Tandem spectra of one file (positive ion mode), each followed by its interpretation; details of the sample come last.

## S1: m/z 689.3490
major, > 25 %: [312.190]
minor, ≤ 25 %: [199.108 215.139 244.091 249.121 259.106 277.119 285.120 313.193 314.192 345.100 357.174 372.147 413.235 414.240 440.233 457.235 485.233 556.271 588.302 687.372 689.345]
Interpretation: Likely formula C33H48N6O10 ([M+H]+, ion C33H49N6O10+). Likely class: Polypeptides. Observed at 211 s.
Assigned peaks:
199.108: C9H15N2O3+
215.139: C10H19N2O3+
277.119: C14H17N2O4+
312.190: C10H26N5O6+
457.235: C25H33N2O6+
588.302: C29H42N5O8+
689.345: C33H49N6O10+ precursor
Candidates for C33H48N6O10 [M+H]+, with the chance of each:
CC(C)C(NC(=O)C1CCCN1C(=O)C1CCCN1C(=O)C(NC(=O)C(Cc1ccccc1)NC(=O)C(N)CCC(=O)O)C(C)O)C(=O)O (in silico) 0.21
not listed 0.79

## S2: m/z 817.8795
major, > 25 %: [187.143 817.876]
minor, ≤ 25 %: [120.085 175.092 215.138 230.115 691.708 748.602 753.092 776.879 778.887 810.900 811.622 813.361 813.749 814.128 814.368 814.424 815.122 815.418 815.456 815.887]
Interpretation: No annotation. Observed at 256 s.

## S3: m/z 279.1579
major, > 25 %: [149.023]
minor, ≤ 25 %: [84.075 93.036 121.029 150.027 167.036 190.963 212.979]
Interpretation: Likely formula C16H22O4 ([M+H]+, ion C16H23O4+). Likely class: Benzene and substituted derivatives. Observed at 437 s.
Assigned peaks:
121.029: C7H5O2+
149.023: C8H5O3+
Candidates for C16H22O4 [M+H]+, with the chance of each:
Octyl hydrogen phthalate, CCCCCCCCOC(=O)c1ccccc1C(=O)O 0.28
Diisobutyl phthalate, CC(C)COC(=O)c1ccccc1C(=O)OCC(C)C 0.10
Dibutyl phthalate, CCCCOC(=O)c1ccccc1C(=O)OCCCC 0.09
not listed 0.53

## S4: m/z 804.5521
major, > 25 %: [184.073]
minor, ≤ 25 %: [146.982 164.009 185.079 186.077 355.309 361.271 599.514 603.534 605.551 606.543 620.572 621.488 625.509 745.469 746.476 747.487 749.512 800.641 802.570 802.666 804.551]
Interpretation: Likely formula C46H78NO8P ([M+H]+, ion C46H79NO8P+). Likely class: Glycerophospholipids. Observed at 513 s.
Assigned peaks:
184.073: C5H15NO4P+
605.551: C39H73O4+
749.512: C43H74O8P+ (loss of C3H5N)
804.551: C46H79NO8P+ precursor

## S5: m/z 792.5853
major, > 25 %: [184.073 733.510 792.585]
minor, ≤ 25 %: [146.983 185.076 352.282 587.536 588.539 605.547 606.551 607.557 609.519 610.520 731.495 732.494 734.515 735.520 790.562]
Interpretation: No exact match. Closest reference: PC 36:1 ([M+Na]+ 810.5983), shifted by -18.0106 (-H2O). That gives C44H84NNaO7P+. The formula is firmer than the structure. Observed at 576 s.
Assigned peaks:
734.515: C40H74NNaO7P+ (loss of C4H10)
792.585: C44H84NNaO7P+ precursor

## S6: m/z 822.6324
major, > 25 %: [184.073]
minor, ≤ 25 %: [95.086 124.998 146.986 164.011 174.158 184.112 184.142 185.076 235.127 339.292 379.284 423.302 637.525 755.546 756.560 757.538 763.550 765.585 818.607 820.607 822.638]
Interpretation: [M+H]+ of PC O-40:5, C48H88NO7P. Observed at 619 s.
Assigned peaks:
95.086: C7H11+
164.011: C4H7NO4P+
184.073: C5H15NO4P+
184.112: C13H14N+
339.292: C21H39O3+
379.284: C23H39O4+
423.302: C25H44O3P+
822.638: C48H89NO7P+ precursor

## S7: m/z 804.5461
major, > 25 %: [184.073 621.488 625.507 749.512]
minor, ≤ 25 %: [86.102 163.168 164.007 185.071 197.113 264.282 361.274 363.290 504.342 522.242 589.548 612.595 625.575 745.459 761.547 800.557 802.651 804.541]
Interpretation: Lipid: PC 38:7 (C46H78NO8P, [M+H]+). Sum composition; the individual chains are not resolved. Observed at 623 s.
Assigned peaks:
184.073: C9H12O4+•
361.274: C23H37O3+
363.290: C23H39O3+
749.512: C43H74O8P+ (loss of C3H5N)
761.547: C45H78O7P+ (loss of HNCO)

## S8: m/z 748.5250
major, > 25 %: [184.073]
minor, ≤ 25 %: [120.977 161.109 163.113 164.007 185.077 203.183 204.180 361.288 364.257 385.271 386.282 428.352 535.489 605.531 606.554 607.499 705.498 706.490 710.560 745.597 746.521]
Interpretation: Best ion formula, uncertain: C43H75NO7P+. Likely class: Glycerophospholipids. Observed at 667 s.
Assigned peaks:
163.113: C11H15O+
184.073: C5H15NO4P+
385.271: C18H42O6P+
386.282: C21H41NO3P+
428.352: C28H46NO2+
605.531: C42H69O2+

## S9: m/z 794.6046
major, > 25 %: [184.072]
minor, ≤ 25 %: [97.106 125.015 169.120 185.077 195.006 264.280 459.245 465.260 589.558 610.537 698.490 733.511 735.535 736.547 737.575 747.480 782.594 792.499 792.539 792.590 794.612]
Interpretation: Ion formula C46H85NO7P+; adduct and structure open. Likely class: Glycerophospholipids. Observed at 696 s.
Assigned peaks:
184.072: C9H12O4+•
195.006: C5H8O6P+
589.558: C39H73O3+
735.535: C43H76O7P+ (loss of C3H9N)
794.612: C46H85NO7P+ precursor

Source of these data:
Species: Homo sapiens
MS platform: maXis
Study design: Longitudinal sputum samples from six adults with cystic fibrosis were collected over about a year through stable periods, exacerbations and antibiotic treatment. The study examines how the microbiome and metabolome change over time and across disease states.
Extract: ethyl acetate and methanol
Material: sputum
Clinical group: cystic fibrosis
Method: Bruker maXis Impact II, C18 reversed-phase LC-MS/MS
Project: Longitudinal CF Sputum Samples
